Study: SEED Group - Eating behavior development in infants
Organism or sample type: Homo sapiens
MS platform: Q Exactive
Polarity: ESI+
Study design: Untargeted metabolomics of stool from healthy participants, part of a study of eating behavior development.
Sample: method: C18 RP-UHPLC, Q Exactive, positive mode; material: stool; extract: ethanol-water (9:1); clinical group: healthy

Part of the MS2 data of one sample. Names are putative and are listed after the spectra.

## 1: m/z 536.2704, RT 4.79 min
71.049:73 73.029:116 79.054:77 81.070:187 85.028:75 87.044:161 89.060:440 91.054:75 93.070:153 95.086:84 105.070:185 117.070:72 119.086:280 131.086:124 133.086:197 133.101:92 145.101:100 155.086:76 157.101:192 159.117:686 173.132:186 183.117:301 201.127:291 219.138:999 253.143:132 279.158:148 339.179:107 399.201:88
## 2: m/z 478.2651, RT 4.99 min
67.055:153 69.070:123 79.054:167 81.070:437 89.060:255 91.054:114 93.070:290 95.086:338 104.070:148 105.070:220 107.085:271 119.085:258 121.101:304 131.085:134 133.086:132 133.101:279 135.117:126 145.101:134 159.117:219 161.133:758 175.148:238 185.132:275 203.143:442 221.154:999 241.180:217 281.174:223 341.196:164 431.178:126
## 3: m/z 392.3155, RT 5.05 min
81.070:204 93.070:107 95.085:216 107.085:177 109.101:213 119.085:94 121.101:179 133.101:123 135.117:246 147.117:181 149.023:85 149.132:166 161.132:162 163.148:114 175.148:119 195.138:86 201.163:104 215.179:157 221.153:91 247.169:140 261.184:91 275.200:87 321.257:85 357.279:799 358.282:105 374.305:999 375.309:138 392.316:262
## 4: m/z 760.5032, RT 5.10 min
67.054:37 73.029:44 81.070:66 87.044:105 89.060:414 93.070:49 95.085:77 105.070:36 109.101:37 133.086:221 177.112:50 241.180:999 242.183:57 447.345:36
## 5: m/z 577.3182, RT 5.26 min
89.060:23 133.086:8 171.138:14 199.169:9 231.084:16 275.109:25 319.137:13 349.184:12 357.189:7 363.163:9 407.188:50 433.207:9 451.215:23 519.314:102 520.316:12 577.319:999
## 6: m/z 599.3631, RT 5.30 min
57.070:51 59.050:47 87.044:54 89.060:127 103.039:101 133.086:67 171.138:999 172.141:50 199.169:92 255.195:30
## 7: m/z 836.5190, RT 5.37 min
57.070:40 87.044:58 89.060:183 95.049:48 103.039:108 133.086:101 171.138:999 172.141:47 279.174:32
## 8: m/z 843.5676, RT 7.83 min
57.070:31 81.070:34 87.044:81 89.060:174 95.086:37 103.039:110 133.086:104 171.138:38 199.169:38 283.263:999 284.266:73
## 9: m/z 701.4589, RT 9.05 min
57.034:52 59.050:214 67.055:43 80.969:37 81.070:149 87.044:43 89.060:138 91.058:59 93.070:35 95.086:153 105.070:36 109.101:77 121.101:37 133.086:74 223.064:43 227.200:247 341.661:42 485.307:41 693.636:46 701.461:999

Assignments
1 (536.2704): C24H42NO12+; most likely C24H38O12 as [M+NH4]+. No structure assigned.
Annotated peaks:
  399.201 C20H31O8+
  339.179 C18H27O6+
  279.158 C16H23O4+
  253.143 C14H21O4+
  219.138 C14H19O2+
  201.127 C14H17O+
  183.117 C14H15+
  173.132 C13H17+
  159.117 C12H15+
  157.101 C12H13+
  155.086 C12H11+
  145.101 C11H13+
  131.086 C10H11+
  119.086 C9H11+
  117.070 C9H9+
  105.070 C8H9+
  95.086 C7H11+
  93.070 C7H9+
  91.054 C7H7+
  89.060 C4H9O2+
  87.044 C4H7O2+
  85.028 C4H5O2+
  81.070 C6H9+
  79.054 C6H7+
  73.029 C3H5O2+
  71.049 C4H7O+
2 (478.2651): C22H40NO10+; most likely C22H36O10 as [M+NH4]+. No structure assigned. Estimated probability 0.98.
Annotated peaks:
  341.196 C18H29O6+
  281.174 C16H25O4+
  241.180 C14H25O3+
  221.154 C14H21O2+
  203.143 C14H19O+
  185.132 C14H17+
  175.148 C13H19+
  161.133 C12H17+
  159.117 C12H15+
  145.101 C11H13+
  135.117 C10H15+
  131.085 C10H11+
  121.101 C9H13+
  119.085 C9H11+
  107.085 C8H11+
  105.070 C8H9+
  95.086 C7H11+
  93.070 C7H9+
  91.054 C7H7+
  89.060 C4H9O2+
  81.070 C6H9+
  79.054 C6H7+
  69.070 C5H9+
  67.055 C5H7+
3 (392.3155): The ion is C24H42NO3+. Likely class: Steroids and steroid derivatives.
Annotated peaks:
  392.316 C24H42NO3+ precursor
  374.305 C24H40NO2+
  357.279 C24H37O2+
  321.257 C24H33+
  275.200 C18H27O2+
  261.184 C17H25O2+
  247.169 C16H23O2+
  221.153 C14H21O2+
  215.179 C16H23+
  201.163 C15H21+
  195.138 C12H19O2+
  175.148 C13H19+
  163.148 C12H19+
  161.132 C12H17+
  149.132 C11H17+
  149.023 C8H5O3+
  147.117 C11H15+
  135.117 C10H15+
  121.101 C9H13+
  119.085 C9H11+
  109.101 C8H13+
  107.085 C8H11+
  95.085 C7H11+
  93.070 C7H9+
  81.070 C6H9+
4 (760.5032): C36H74NO15+; most likely C36H70O15 as [M+NH4]+. No structure assigned.
Annotated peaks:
  241.180 C14H25O3+
  177.112 C8H17O4+
  95.085 C7H11+
  93.070 C7H9+
  89.060 C4H9O2+
  87.044 C4H7O2+
  81.070 C6H9+
  73.029 C3H5O2+
5 (577.3182): C26H50NaO12+; most likely C26H50O12 as [M+Na]+. No structure assigned. Likely class: Carboxylic acids and derivatives. Estimated probability 0.97.
Annotated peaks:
  577.319 C26H50NaO12+ precursor
  407.188 C16H32NaO10+
  363.163 C14H28NaO9+
  357.189 C16H30NaO7+
  319.137 C12H24NaO8+
  275.109 C10H20NaO7+
  231.084 C8H16NaO6+
  199.169 C12H23O2+
  171.138 C10H19O2+
  89.060 C4H9O2+
Ranked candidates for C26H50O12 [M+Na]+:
  CCCCCCCC(=O)OCCOCCOCCOCCOCCOCCOCCOCCOCC(=O)O (0.34)
  CCCCC(CC)C(=O)OCCOCCOCCOCCOCCOCCOCCOCCOCC(=O)O (0.28)
  none of these (0.38)
6 (599.3631): The ion is C28H55O13+. Estimated probability 0.97.
Annotated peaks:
  199.169 C12H23O2+
  171.138 C10H19O2+
  103.039 C4H7O3+
  89.060 C4H9O2+
  87.044 C4H7O2+
  59.050 C3H7O+
  57.070 C4H9+
7 (836.5190): C38H78NO18+; most likely C38H74O18 as [M+NH4]+. No structure assigned. Likely class: Carboxylic acids and derivatives. Estimated probability 0.90.
Annotated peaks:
  171.138 C10H19O2+
  103.039 C4H7O3+
  95.049 C6H7O+
  89.060 C4H9O2+
  87.044 C4H7O2+
Ranked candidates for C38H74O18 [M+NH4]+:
  CCCCCCCC(=O)OCCOCCOCCOCCOCCOCCOCCOCCOCCOCCOCCOCCOCCOCCOCC(=O)O (in silico) (0.09)
  CC(C)(C)OC(=O)COCCOCCOCCOCCOCCOCCOCCOCCOCCOCCOCCOCCOCCOCC(=O)OC(C)(C)C (0.04)
  CCCCC(CC)C(=O)OCCOCCOCCOCCOCCOCCOCCOCCOCCOCCOCCOCCOCCOCCOCC(=O)O (in silico) (0.03)
  none of these (0.84)
8 (843.5676): The ion is C42H83O16+. This ion alone may not settle the call.
Annotated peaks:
  283.263 C18H35O2+
  103.039 C4H7O3+
  89.060 C4H9O2+
  87.044 C4H7O2+
9 (701.4589): C36H70KO10+; most likely C36H70O10 as [M+K]+. No structure assigned. This ion alone may not settle the call. Estimated probability 0.91.
Annotated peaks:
  701.461 C36H70KO10+ precursor
  227.200 C14H27O2+
  121.101 C9H13+
  109.101 C8H13+
  105.070 C8H9+
  95.086 C7H11+
  93.070 C7H9+
  87.044 C4H7O2+
  81.070 C6H9+
  67.055 C5H7+
  59.050 C3H7O+
  57.034 C3H5O+
